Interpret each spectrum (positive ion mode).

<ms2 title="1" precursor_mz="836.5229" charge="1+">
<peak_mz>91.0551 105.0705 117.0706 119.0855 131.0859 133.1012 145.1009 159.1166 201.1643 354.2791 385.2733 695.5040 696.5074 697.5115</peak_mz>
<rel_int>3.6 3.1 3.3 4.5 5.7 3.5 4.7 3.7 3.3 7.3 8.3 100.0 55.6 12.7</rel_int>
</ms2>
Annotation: phosphatidylethanolamine; PE 44:12; C49H74NO8P; [M+H]+. RT = 598 s.
Peak formulas, by exact mass: 119.0855: C9H11+ | 131.0859: C10H11+ | 145.1009: C11H13+ | 695.5040: C47H67O4+

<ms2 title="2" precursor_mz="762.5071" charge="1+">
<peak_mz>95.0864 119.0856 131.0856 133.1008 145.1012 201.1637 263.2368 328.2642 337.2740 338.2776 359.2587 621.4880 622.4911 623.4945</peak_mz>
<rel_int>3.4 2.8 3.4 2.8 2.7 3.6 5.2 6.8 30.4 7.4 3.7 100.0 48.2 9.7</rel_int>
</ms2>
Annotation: PE 38:7, C43H72NO8P, [M+H]+; phosphatidylethanolamine by its class-specific fragments. RT = 601 s.
Peak formulas, by exact mass: 263.2368: C18H31O+ | 328.2642: C22H34NO+ | 337.2740: C21H37O3+ | 621.4880: C41H65O4+

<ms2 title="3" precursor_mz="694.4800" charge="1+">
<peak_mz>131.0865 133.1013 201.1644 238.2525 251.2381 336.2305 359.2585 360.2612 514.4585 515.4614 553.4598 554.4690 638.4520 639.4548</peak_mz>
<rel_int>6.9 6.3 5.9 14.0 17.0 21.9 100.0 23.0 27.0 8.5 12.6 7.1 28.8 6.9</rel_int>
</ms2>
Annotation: [M+H]+ of PE O-34:6, C39H68NO7P. RT = 602 s.
Peak formulas, by exact mass: 131.0865: C10H11+ | 133.1013: C10H13+ | 201.1644: C15H21+ | 238.2525: C16H32N+ | 251.2381: C17H31O+ | 336.2305: C16H35NO4P+ | 359.2585: C23H35O3+ | 554.4690: C33H65NO3P+

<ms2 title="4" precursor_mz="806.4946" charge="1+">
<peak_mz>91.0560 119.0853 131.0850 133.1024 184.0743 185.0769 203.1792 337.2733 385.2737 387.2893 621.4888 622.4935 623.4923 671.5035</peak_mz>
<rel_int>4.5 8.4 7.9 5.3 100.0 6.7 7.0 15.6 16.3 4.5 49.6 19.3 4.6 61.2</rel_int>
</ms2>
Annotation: [M+H]+ of PS 38:7, C44H72NO10P (rule-based lipid annotation). Only the total of carbons and double bonds is known. RT = 607 s.
Peak formulas, by exact mass: 119.0853: C9H11+ | 131.0850: C10H11+ | 133.1024: C10H13+ | 203.1792: C15H23+ | 337.2733: C21H37O3+ | 387.2893: C25H39O3+

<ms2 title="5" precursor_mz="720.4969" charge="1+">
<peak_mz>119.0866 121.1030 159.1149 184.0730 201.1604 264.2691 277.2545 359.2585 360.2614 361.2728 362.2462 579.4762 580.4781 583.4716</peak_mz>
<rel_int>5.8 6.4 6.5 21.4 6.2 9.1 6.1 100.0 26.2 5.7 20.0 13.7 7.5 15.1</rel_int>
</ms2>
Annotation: Composition C41H71NO7P+; not identified further. Class: Glycerophospholipids. RT = 608 s.
Peak formulas, by exact mass: 119.0866: C9H11+ | 184.0730: C5H15NO4P+ | 264.2691: C18H34N+ | 359.2585: C23H35O3+ | 362.2462: C18H37NO4P+

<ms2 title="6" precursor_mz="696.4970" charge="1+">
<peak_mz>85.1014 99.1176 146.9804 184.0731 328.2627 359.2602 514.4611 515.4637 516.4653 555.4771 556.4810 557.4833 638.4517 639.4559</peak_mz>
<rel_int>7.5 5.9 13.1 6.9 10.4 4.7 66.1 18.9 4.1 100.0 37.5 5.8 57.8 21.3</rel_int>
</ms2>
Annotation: Composition C39H71NO7P+; not identified further. Class: Glycerophospholipids. RT = 610 s.
Peak formulas, by exact mass: 85.1014: C6H13+ | 99.1176: C7H15+ | 184.0731: C5H15NO4P+ | 328.2627: C22H34NO+ | 359.2602: C23H35O3+ | 514.4611: C34H60NO2+ | 555.4771: C37H63O3+

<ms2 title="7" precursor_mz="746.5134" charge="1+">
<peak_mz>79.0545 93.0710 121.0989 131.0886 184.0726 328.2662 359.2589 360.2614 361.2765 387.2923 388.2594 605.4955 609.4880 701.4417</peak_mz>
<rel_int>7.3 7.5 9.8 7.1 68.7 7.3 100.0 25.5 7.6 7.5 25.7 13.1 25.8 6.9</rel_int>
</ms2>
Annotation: Composition C43H73NO7P+; not identified further. Class: Glycerophospholipids. RT = 617 s.
Peak formulas, by exact mass: 79.0545: C6H7+ | 93.0710: C7H9+ | 184.0726: C9H12O4+• | 359.2589: C23H35O3+ | 605.4955: C41H65O3+

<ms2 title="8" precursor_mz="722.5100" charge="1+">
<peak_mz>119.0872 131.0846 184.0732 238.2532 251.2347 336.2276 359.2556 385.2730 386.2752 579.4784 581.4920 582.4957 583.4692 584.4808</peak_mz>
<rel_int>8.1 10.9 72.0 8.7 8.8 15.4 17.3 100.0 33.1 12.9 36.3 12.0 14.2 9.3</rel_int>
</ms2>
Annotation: Composition C41H73NO7P+; not identified further. Class: Glycerophospholipids. RT = 618 s.
Peak formulas, by exact mass: 184.0732: C5H15NO4P+ | 238.2532: C16H32N+ | 583.4692: C31H68O7P+ | 584.4808: C34H67NO4P+

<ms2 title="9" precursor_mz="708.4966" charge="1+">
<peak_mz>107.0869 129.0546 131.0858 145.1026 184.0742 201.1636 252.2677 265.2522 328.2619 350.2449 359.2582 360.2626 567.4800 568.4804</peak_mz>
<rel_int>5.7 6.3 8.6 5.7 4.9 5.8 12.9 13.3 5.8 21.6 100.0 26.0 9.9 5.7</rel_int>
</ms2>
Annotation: Ion formula probably C40H71NO7P+. RT = 619 s.
Peak formulas, by exact mass: 129.0546: C6H9O3+ | 131.0858: C10H11+ | 184.0742: C5H15NO4P+ | 201.1636: C15H21+ | 265.2522: C18H33O+ | 350.2449: C17H37NO4P+ | 359.2582: C23H35O3+ | 567.4800: C38H63O3+

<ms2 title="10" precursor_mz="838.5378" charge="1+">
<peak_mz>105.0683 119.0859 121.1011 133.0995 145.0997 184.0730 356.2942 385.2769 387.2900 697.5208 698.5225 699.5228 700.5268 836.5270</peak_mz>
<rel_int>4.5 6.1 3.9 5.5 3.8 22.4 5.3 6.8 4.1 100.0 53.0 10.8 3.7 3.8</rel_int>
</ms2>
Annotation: Composition C49H77NO8P+; not identified further. Class: Glycerophospholipids. RT = 623 s.
Peak formulas, by exact mass: 119.0859: C9H11+ | 184.0730: C5H15NO4P+ | 356.2942: C24H38NO+ | 387.2900: C25H39O3+ | 697.5208: C47H69O4+

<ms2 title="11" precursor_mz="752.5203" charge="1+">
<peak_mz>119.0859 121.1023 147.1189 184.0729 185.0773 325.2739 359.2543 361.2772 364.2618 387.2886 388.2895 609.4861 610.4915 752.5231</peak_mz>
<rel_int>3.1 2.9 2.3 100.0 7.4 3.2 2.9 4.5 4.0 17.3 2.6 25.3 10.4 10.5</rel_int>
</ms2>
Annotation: PC 34:5, C42H74NO8P, [M+H]+; phosphatidylcholine by its class-specific fragments. RT = 624 s.
Peak formulas, by exact mass: 184.0729: C5H15NO4P+ | 364.2618: C18H39NO4P+ | 387.2886: C25H39O3+ | 609.4861: C33H70O7P+ | 752.5231: precursor

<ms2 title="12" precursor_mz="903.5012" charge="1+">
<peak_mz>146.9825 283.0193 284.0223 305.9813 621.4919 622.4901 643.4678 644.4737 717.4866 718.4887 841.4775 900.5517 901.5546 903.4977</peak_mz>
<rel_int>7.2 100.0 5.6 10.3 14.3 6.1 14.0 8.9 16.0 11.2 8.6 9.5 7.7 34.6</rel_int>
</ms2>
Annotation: [M+Na]+ of PI 38:7, C47H77O13P. RT = 625 s.
Peak formulas, by exact mass: 146.9825: C2H5NaO4P+ | 283.0193: C6H13NaO9P+ | 621.4919: C41H65O4+ | 643.4678: C34H69NaO7P+ | 903.4977: precursor

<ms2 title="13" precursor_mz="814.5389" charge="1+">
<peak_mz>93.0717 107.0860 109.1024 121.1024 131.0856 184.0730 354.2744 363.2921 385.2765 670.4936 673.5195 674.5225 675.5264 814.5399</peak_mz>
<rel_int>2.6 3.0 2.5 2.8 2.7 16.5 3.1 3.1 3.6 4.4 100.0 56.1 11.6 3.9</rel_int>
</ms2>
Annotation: Composition C47H77NO8P+; not identified further. Class: Glycerophospholipids. RT = 631 s.
Peak formulas, by exact mass: 184.0730: C5H15NO4P+ | 673.5195: C45H69O4+ | 814.5399: precursor

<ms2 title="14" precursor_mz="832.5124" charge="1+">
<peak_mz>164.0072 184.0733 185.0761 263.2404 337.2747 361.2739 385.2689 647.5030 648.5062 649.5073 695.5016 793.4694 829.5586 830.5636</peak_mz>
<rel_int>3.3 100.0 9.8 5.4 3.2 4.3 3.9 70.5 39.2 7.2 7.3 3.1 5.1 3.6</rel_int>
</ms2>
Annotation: phosphatidylserine; PS 40:8; C46H74NO10P; [M+H]+. RT = 632 s.
Peak formulas, by exact mass: 361.2739: C23H37O3+ | 695.5016: C40H72O7P+

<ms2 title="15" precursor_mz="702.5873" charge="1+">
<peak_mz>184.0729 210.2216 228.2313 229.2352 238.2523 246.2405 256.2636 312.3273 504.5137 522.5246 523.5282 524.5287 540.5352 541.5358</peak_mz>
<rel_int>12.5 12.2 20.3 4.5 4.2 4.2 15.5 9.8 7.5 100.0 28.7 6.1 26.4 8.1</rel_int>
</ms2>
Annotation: Likely formula C40H79NO8 ([M+H]+, ion C40H80NO8+). Class: Sphingolipids. RT = 638 s.
Peak formulas, by exact mass: 184.0729: C9H12O4+• | 210.2216: C14H28N+ | 256.2636: C16H34NO+ | 312.3273: C20H42NO+ | 504.5137: C34H66NO+ | 522.5246: C34H68NO2+ | 540.5352: C34H70NO3+

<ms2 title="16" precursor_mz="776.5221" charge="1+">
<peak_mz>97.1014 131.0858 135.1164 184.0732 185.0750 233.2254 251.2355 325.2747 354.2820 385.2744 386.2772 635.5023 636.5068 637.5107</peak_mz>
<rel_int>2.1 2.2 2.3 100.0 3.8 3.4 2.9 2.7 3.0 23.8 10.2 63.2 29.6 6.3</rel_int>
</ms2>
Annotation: Composition C44H75NO8P+; not identified further. Class: Glycerophospholipids. RT = 639 s.
Peak formulas, by exact mass: 184.0732: C5H15NO4P+ | 385.2744: C25H37O3+

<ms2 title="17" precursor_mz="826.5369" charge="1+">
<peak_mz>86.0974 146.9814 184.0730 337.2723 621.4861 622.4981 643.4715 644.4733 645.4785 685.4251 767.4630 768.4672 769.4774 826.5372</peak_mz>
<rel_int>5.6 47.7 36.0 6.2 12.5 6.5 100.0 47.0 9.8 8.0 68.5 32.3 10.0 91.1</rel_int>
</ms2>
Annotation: Likely formula C46H78NO8P ([M+Na]+, ion C46H78NNaO8P+). Class: Glycerophospholipids. RT = 648 s.
Peak formulas, by exact mass: 86.0974: C5H12N+ | 146.9814: C2H5NaO4P+ | 337.2723: C19H38NaO3+ | 685.4251: C40H62O7P+ | 767.4630: C43H69NaO8P+ | 769.4774: C43H71NaO8P+ | 826.5372: precursor

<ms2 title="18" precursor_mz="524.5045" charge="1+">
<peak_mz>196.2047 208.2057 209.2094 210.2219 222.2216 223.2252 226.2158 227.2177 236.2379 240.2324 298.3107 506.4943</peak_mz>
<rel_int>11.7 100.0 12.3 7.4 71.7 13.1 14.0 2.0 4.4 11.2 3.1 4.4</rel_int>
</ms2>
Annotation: Likely formula C33H65NO3 ([M+H]+, ion C33H66NO3+). Class: Sphingolipids. RT = 664 s.
Peak formulas, by exact mass: 208.2057: C14H26N+ | 210.2219: C14H28N+ | 222.2216: C15H28N+ | 236.2379: C16H30N+ | 240.2324: C15H30NO+ | 506.4943: C33H64NO2+

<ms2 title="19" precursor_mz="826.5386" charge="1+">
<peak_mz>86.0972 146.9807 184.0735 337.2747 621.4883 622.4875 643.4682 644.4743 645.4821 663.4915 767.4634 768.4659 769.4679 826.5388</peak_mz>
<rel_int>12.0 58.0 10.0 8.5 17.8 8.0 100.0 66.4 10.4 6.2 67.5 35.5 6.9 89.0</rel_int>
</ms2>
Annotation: Likely formula C46H78NO8P ([M+Na]+, ion C46H78NNaO8P+). Class: Glycerophospholipids. RT = 679 s.
Peak formulas, by exact mass: 86.0972: C5H12N+ | 337.2747: C21H37O3+ | 767.4634: C43H69NaO8P+ | 826.5388: precursor

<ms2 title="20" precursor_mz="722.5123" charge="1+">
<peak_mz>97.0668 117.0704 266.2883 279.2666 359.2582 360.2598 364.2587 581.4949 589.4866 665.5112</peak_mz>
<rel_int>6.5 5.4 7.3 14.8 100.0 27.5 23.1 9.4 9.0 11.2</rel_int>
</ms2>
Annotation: Composition C41H73NO7P+; not identified further. Class: Glycerophospholipids. RT = 720 s.
Peak formulas, by exact mass: 117.0704: C9H9+ | 359.2582: C23H35O3+ | 581.4949: C39H65O3+

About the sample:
Source given for the study: food metagenome
MS platform: maXis
Method: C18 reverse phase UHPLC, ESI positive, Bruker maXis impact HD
Setting: solid material, frozen
Material: Shrimp_cooked_NS_as_to_cooking_method
Extract: ethanol-water (19:1)
Dataset: GFOP - Food - Beverage - Data set 1
